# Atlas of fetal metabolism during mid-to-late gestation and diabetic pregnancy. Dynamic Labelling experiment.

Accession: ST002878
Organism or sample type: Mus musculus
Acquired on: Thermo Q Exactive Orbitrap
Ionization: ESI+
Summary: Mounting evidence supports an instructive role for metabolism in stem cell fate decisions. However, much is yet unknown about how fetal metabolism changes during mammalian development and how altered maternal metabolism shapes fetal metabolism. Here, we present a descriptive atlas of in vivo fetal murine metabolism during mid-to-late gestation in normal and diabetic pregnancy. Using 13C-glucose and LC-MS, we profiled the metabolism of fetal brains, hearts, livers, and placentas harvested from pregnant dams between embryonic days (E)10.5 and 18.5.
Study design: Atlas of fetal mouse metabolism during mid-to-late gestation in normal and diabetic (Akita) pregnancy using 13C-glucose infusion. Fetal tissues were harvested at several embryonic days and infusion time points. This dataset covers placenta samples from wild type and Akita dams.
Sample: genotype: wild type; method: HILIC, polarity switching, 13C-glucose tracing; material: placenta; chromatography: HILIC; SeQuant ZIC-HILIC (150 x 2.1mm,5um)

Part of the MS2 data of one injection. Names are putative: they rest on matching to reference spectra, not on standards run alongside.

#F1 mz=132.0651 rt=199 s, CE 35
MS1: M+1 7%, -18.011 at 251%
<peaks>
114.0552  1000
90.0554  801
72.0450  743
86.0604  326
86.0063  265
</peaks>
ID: Likely formula C5H9NO3 ([M+H]+, ion C5H10NO3+). Class: Carboxylic acids and derivatives. (p = 0.99).
Chance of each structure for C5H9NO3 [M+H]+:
  N-Acetyl-beta-alanine, CC(=O)NCCC(=O)O, p=43%
  N-acetylalanine, CC(=O)NC(C)C(=O)O, p=14%
  something else, p=43%
Fragment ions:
  m/z 72.0450 C3H6NO+ (C2H4O2 lost)
  m/z 86.0604 C4H8NO+ (CH2O2 lost)
  m/z 90.0554 C3H8NO2+ (C2H2O lost)
  m/z 114.0552 C5H8NO2+ (H2O lost)

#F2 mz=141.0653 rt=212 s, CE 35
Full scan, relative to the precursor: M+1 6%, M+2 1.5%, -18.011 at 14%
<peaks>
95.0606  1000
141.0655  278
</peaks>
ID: Composition C6H9N2O2+; not identified further. (p = 0.99).
Chance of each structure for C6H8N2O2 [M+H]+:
  Methylimidazoleacetic acid, Cn1cnc(CC(=O)O)c1, p=11%
  something else, p=89%
Fragment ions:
  m/z 95.0606 C5H7N2+ (CH2O2 lost)
  m/z 141.0655 C6H9N2O2+ (precursor)

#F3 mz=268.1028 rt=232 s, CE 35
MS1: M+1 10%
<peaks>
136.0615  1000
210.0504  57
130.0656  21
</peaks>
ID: Likely formula C10H13N5O4 ([M+H]+, ion C10H14N5O4+). Class: Purine nucleosides. (p = 0.72).
Chance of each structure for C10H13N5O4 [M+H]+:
  Adenosine, Nc1ncnc2c1ncn2C1OC(CO)C(O)C1O, p=32%
  something else, p=68%
Fragment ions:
  m/z 136.0615 C5H6N5+ (C5H8O4 lost)
  m/z 210.0504 C8H8N3O4+ (C2H6N2 lost)

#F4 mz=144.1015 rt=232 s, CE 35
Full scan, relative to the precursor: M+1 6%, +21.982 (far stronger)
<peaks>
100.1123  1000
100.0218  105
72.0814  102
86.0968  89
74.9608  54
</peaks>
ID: Composition C7H14NO2+; not identified further. (p = 0.99).
Fragment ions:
  m/z 72.0814 C4H10N+ (C3H4O2 lost)
  m/z 86.0968 C5H12N+ (C2H2O2 lost)
  m/z 100.1123 C6H14N+ (CO2 lost)

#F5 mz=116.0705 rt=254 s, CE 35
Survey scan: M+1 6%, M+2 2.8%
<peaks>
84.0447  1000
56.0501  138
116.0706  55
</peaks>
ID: Composition C5H10NO2+; not identified further. (p = 0.95).
Fragment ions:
  m/z 56.0501 C3H6N+ (C2H4O2 lost)
  m/z 84.0447 C4H6NO+ (CH4O lost)
  m/z 116.0706 C5H10NO2+ (precursor)

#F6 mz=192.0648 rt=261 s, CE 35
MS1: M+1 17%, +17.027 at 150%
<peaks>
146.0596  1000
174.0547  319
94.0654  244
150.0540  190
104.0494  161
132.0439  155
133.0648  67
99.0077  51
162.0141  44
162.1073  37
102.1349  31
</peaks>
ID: Likely formula C10H9NO3 ([M+H]+, ion C10H10NO3+). (p = 0.87).
Fragment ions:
  m/z 94.0654 C6H8N+ (C4H2O3 lost)
  m/z 99.0077 C4H3O3+ (C6H7N lost)
  m/z 104.0494 C7H6N+ (C3H4O3 lost)
  m/z 132.0439 C8H6NO+ (C2H4O2 lost)
  m/z 133.0648 C9H9O+ (CHNO2 lost)
  m/z 146.0596 C9H8NO+ (CH2O2 lost)
  m/z 150.0540 C8H8NO2+ (C2H2O lost)
  m/z 174.0547 C10H8NO2+ (H2O lost)

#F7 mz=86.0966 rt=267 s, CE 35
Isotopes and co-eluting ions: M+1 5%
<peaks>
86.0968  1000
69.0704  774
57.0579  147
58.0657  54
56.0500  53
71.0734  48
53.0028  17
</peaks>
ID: Composition C5H12N+; not identified further. Possibly formed in the source. (p = 1.00).
Fragment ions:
  m/z 56.0500 C3H6N+ (C2H6 lost)
  m/z 58.0657 C3H8N+ (C2H4 lost)
  m/z 69.0704 C5H9+ (NH3 lost)
  m/z 86.0968 C5H12N+ (precursor)

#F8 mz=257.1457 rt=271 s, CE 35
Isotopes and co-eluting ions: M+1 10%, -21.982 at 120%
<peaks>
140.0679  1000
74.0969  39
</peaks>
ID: Composition C10H22N2NaO4+; not identified further. (p = 0.96).
Fragment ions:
  m/z 140.0679 C5H11NNaO2+ (C5H11NO2 lost)

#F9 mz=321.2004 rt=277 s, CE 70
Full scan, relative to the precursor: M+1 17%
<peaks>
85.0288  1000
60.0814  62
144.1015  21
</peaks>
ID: Best formula C14H28N2O6 as [M+H]+; not identified further.
Fragment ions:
  m/z 60.0814 C3H10N+
  m/z 85.0288 C4H5O2+

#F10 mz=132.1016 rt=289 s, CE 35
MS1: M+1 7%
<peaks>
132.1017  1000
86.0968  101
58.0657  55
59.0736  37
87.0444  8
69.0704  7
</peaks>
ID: Likely formula C6H13NO2 ([M+H]+, ion C6H14NO2+). (p = 0.90).
Chance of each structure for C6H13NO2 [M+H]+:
  Alanine betaine, CC(C(=O)[O-])[N+](C)(C)C, p=25%
  Leucine, CC(C)CC(N)C(=O)O, p=6%
  Isoleucine, CCC(C)C(N)C(=O)O, p=6%
  something else, p=63%
Fragment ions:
  m/z 58.0657 C3H8N+ (C3H6O2 lost)
  m/z 69.0704 C5H9+ (CH5NO2 lost)
  m/z 86.0968 C5H12N+ (CH2O2 lost)
  m/z 87.0444 C4H7O2+ (C2H7N lost)
  m/z 132.1017 C6H14NO2+ (precursor)

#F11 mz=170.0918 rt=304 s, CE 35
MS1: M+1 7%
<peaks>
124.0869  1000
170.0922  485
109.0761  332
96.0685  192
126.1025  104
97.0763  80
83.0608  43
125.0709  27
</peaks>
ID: Likely formula C7H11N3O2 ([M+H]+, ion C7H12N3O2+). (p = 1.00).
Chance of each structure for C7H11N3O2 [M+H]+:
  3-methylhistidine, Cn1cncc1CC(N)C(=O)O, p=39%
  1-Methyl-L-histidine, Cn1cnc(CC(N)C(=O)O)c1, p=19%
  something else, p=42%
Fragment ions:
  m/z 83.0608 C4H7N2+ (C3H5NO2 lost)
  m/z 97.0763 C5H9N2+ (C2H3NO2 lost)
  m/z 109.0761 C6H9N2+ (CH3NO2 lost)
  m/z 124.0869 C6H10N3+ (CH2O2 lost)
  m/z 126.1025 C6H12N3+ (CO2 lost)
  m/z 170.0922 C7H12N3O2+ (precursor)

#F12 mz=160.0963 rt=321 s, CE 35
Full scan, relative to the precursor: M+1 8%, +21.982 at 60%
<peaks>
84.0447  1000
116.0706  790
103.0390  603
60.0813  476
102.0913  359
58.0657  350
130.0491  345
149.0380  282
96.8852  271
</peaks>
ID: Likely formula C7H13NO3 ([M+H]+, ion C7H14NO3+). (p = 0.84).
Fragment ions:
  m/z 58.0657 C3H8N+ (C4H6O3 lost)
  m/z 60.0813 C3H10N+ (C4H4O3 lost)
  m/z 84.0447 C4H6NO+ (C3H8O2 lost)
  m/z 102.0913 C5H12NO+ (C2H2O2 lost)
  m/z 103.0390 C4H7O3+ (C3H7N lost)
  m/z 116.0706 C5H10NO2+ (C2H4O lost)
  m/z 130.0491 C5H8NO3+ (C2H6 lost)

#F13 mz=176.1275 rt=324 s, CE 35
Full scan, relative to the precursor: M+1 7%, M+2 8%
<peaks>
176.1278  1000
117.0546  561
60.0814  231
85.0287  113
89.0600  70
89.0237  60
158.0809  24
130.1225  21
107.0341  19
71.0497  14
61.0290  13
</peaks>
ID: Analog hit: Carnitine | C[N+](C)(C)CC(O)CC(=O)O | [M]+ | delta +14.0157 | +CH2. That gives C8H18NO3+. The formula is firmer than the structure.
Fragment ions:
  m/z 60.0814 C3H10N+ (C5H8O3 lost)
  m/z 71.0497 C4H7O+ (C4H11NO2 lost)
  m/z 85.0287 C4H5O2+ (C4H13NO lost)
  m/z 117.0546 C5H9O3+ (C3H9N lost)
  m/z 176.1278 C8H18NO3+ (precursor)

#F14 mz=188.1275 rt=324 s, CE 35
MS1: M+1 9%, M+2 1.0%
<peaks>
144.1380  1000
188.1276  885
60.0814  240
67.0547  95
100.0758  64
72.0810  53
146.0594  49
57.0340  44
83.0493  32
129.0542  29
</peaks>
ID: Composition C9H18NO3+; not identified further. (p = 0.99).
Fragment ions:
  m/z 57.0340 C3H5O+ (C6H13NO2 lost)
  m/z 60.0814 C3H10N+ (C6H8O3 lost)
  m/z 67.0547 C5H7+ (C4H11NO3 lost)
  m/z 72.0810 C4H10N+ (C5H8O3 lost)
  m/z 100.0758 C5H10NO+ (C4H8O2 lost)
  m/z 144.1380 C8H18NO+ (CO2 lost)
  m/z 188.1276 C9H18NO3+ (precursor)

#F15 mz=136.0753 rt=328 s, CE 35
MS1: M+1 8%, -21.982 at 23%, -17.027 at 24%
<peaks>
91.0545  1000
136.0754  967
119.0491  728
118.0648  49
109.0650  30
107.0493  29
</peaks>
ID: Composition C8H10NO+; not identified further. (p = 1.00).
Fragment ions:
  m/z 91.0545 C7H7+ (CH3NO lost)
  m/z 118.0648 C8H8N+ (H2O lost)
  m/z 119.0491 C8H7O+ (NH3 lost)
  m/z 136.0754 C8H10NO+ (precursor)

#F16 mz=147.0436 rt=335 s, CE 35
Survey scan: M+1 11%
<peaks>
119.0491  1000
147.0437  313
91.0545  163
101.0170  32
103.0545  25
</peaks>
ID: Composition C9H7O2+; not identified further. (p = 1.00).
Fragment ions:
  m/z 91.0545 C7H7+ (C2O2 lost)
  m/z 119.0491 C8H7O+ (CO lost)
  m/z 147.0437 C9H7O2+ (precursor)

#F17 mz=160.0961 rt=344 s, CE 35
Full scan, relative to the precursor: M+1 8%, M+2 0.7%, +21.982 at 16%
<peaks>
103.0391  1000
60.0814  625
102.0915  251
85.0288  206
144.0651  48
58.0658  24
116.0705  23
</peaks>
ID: Composition C7H14NO3+; not identified further. (p = 0.99).
Chance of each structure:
  C[N+](C)(C)CC(O)C(=O)C=O as [M]+ (in silico), p=22%
  3-Dehydrocarnitine, C[N+](C)(C)CC(=O)CC(=O)O as [M+H]+, p=3%
  something else, p=75%
Fragment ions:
  m/z 60.0814 C3H10N+ (C4H4O3 lost)
  m/z 85.0288 C4H5O2+ (C3H9NO lost)
  m/z 102.0915 C5H12NO+ (C2H2O2 lost)
  m/z 103.0391 C4H7O3+ (C3H7N lost)
  m/z 144.0651 C6H10NO3+ (CH4 lost)

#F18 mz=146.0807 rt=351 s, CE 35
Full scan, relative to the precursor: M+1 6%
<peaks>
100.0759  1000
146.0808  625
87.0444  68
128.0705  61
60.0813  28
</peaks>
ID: Likely formula C6H11NO3 ([M+H]+, ion C6H12NO3+). Class: Carboxylic acids and derivatives. (p = 0.88).
Fragment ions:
  m/z 87.0444 C4H7O2+ (C2H5NO lost)
  m/z 100.0759 C5H10NO+ (CH2O2 lost)
  m/z 128.0705 C6H10NO2+ (H2O lost)
  m/z 146.0808 C6H12NO3+ (precursor)

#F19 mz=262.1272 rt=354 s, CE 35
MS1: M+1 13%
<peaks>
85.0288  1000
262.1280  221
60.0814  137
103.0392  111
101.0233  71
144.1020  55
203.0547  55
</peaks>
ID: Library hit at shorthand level: CAR 4:1;O2 | C11H19NO6 | [M+H]+.
Fragment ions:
  m/z 60.0814 C3H10N+
  m/z 85.0288 C4H5O2+ (C7H15NO4 lost)
  m/z 101.0233 C4H5O3+ (C7H15NO3 lost)
  m/z 103.0392 C4H7O3+ (C7H13NO3 lost)
  m/z 144.1020 C7H14NO2+ (C4H6O4 lost)
  m/z 203.0547 C8H11O6+ (C3H9N lost)
  m/z 262.1280 C11H20NO6+ (precursor)

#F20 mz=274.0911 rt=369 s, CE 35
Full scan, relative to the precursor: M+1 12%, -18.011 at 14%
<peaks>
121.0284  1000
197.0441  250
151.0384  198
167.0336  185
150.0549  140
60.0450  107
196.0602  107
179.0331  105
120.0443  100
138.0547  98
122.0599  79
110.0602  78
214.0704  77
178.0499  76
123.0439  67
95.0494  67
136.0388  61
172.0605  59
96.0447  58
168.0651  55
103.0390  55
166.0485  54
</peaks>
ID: Likely formula C11H19NO9 ([M+H-2H2O]+, ion C11H16NO7+). Class: Organooxygen compounds. (p = 0.91).
Chance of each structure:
  N-acetylneuraminate, CC(=O)NC1C(O)CC(O)(C(=O)O)OC1C(O)C(O)CO as [M+H-2H2O]+, p=30%
  5-N-Acetyl-2-deoxy-2,3-didehydro-neuraminic acid, CC(=O)NC1C(O)C=C(C(=O)O)OC1C(O)C(O)CO as [M+H-H2O]+, p=21%
  N-acetyl-2,7-anhydro-alpha-neuraminic acid, CC(=O)NC1C(O)CC2(C(=O)O)OC(C(O)CO)C1O2 as [M+H-H2O]+, p=4%
  CC(=O)NC1C2CC(O)(OC1C(O)C(O)CO)C(=O)O2 as [M+H-H2O]+, p=4%
  something else, p=41%
Fragment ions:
  m/z 60.0450 C2H6NO+
  m/z 95.0494 C6H7O+ (C5H9NO6 lost)
  m/z 96.0447 C5H6NO+ (C6H10O6 lost)
  m/z 103.0390 C4H7O3+ (C7H9NO4 lost)
  m/z 110.0602 C6H8NO+ (C5H8O6 lost)
  m/z 120.0443 C7H6NO+ (C4H10O6 lost)
  m/z 121.0284 C7H5O2+ (C4H11NO5 lost)
  m/z 122.0599 C7H8NO+ (C4H8O6 lost)
  m/z 123.0439 C7H7O2+ (C4H9NO5 lost)
  m/z 136.0388 C7H6NO2+ (C4H10O5 lost)
  m/z 138.0547 C7H8NO2+ (C4H8O5 lost)
  m/z 150.0549 C8H8NO2+ (C3H8O5 lost)
  m/z 151.0384 C8H7O3+ (C3H9NO4 lost)
  m/z 167.0336 C8H7O4+ (C3H9NO3 lost)
  m/z 168.0651 C8H10NO3+ (C3H6O4 lost)
  m/z 172.0605 C7H10NO4+ (C4H6O3 lost)
  m/z 178.0499 C9H8NO3+ (C2H8O4 lost)
  m/z 179.0331 C9H7O4+ (C2H9NO3 lost)
  m/z 196.0602 C9H10NO4+ (C2H6O3 lost)
  m/z 197.0441 C9H9O5+ (C2H7NO2 lost)
  m/z 214.0704 C9H12NO5+ (C2H4O2 lost)

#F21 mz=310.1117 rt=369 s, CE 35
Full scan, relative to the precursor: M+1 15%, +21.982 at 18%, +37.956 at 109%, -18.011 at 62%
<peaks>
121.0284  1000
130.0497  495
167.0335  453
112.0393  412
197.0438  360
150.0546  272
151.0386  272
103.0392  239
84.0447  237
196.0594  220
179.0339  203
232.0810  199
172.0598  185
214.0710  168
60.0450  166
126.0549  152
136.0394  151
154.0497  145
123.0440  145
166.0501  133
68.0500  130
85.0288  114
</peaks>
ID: Likely formula C11H19NO9 ([M+H]+, ion C11H20NO9+). (p = 1.00).
Chance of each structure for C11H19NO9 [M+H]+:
  N-acetylneuraminate, CC(=O)NC1C(O)CC(O)(C(=O)O)OC1C(O)C(O)CO, p=30%
  Aceneuramic acid, CC(=O)NC(C(O)CC(=O)C(=O)O)C(O)C(O)C(O)CO, p=10%
  CC(=O)NC1C(O)CC(O)(C(=O)O)OC(C(O)CO)C1O, p=4%
  CC(=O)NC1C(O)CC2(OC1C(O)C(O)CO)OC2(O)O, p=4%
  CC(=O)NC(C(O)C(O)CO)C1OC(O)(C(=O)O)CC1O, p=4%
  something else, p=48%
Fragment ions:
  m/z 60.0450 C2H6NO+
  m/z 68.0500 C4H6N+
  m/z 84.0447 C4H6NO+
  m/z 85.0288 C4H5O2+
  m/z 103.0392 C4H7O3+
  m/z 112.0393 C5H6NO2+ (C6H14O7 lost)
  m/z 121.0284 C7H5O2+ (C4H15NO7 lost)
  m/z 123.0440 C7H7O2+ (C4H13NO7 lost)
  m/z 126.0549 C6H8NO2+ (C5H12O7 lost)
  m/z 130.0497 C5H8NO3+ (C6H12O6 lost)
  m/z 136.0394 C7H6NO2+ (C4H14O7 lost)
  m/z 150.0546 C8H8NO2+ (C3H12O7 lost)
  m/z 151.0386 C8H7O3+ (C3H13NO6 lost)
  m/z 154.0497 C7H8NO3+ (C4H12O6 lost)
  m/z 166.0501 C8H8NO3+ (C3H12O6 lost)
  m/z 167.0335 C8H7O4+ (C3H13NO5 lost)
  m/z 172.0598 C7H10NO4+ (C4H10O5 lost)
  m/z 179.0339 C9H7O4+ (C2H13NO5 lost)
  m/z 196.0594 C9H10NO4+ (C2H10O5 lost)
  m/z 197.0438 C9H9O5+ (C2H11NO4 lost)
  m/z 214.0710 C9H12NO5+ (C2H8O4 lost)
  m/z 232.0810 C9H14NO6+ (C2H6O3 lost)

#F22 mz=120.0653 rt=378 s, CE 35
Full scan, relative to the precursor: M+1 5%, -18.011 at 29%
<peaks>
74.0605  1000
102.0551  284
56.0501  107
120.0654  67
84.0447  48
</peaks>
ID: Likely formula C4H9NO3 ([M+H]+, ion C4H10NO3+). (p = 1.00).
Chance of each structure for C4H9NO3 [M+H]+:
  threonine, CC(O)C(N)C(=O)O, p=16%
  something else, p=84%
Fragment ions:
  m/z 56.0501 C3H6N+ (CH2O2 + H2O lost)
  m/z 74.0605 C3H8NO+ (CH2O2 lost)
  m/z 84.0447 C4H6NO+ (2 H2O lost)
  m/z 102.0551 C4H8NO2+ (H2O lost)
  m/z 120.0654 C4H10NO3+ (precursor)

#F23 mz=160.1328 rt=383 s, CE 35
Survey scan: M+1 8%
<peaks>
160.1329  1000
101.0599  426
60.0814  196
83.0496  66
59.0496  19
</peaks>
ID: Composition C8H18NO2+; not identified further. (p = 1.00).
Fragment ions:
  m/z 59.0496 C3H7O+ (C5H11NO lost)
  m/z 60.0814 C3H10N+ (C5H8O2 lost)
  m/z 83.0496 C5H7O+ (C3H11NO lost)
  m/z 101.0599 C5H9O2+ (C3H9N lost)
  m/z 160.1329 C8H18NO2+ (precursor)

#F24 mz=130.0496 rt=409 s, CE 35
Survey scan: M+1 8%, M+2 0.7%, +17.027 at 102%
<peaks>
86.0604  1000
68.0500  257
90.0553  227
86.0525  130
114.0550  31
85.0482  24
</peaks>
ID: Composition C5H8NO3+; not identified further. (p = 0.99).
Fragment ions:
  m/z 68.0500 C4H6N+ (CH2O3 lost)
  m/z 86.0604 C4H8NO+ (CO2 lost)

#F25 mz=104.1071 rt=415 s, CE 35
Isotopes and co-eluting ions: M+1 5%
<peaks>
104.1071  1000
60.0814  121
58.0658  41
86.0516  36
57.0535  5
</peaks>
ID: Composition C5H14NO+; not identified further. Possibly formed in the source. (p = 1.00).
Fragment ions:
  m/z 58.0658 C3H8N+ (C2H6O lost)
  m/z 60.0814 C3H10N+ (C2H4O lost)
  m/z 104.1071 C5H14NO+ (precursor)
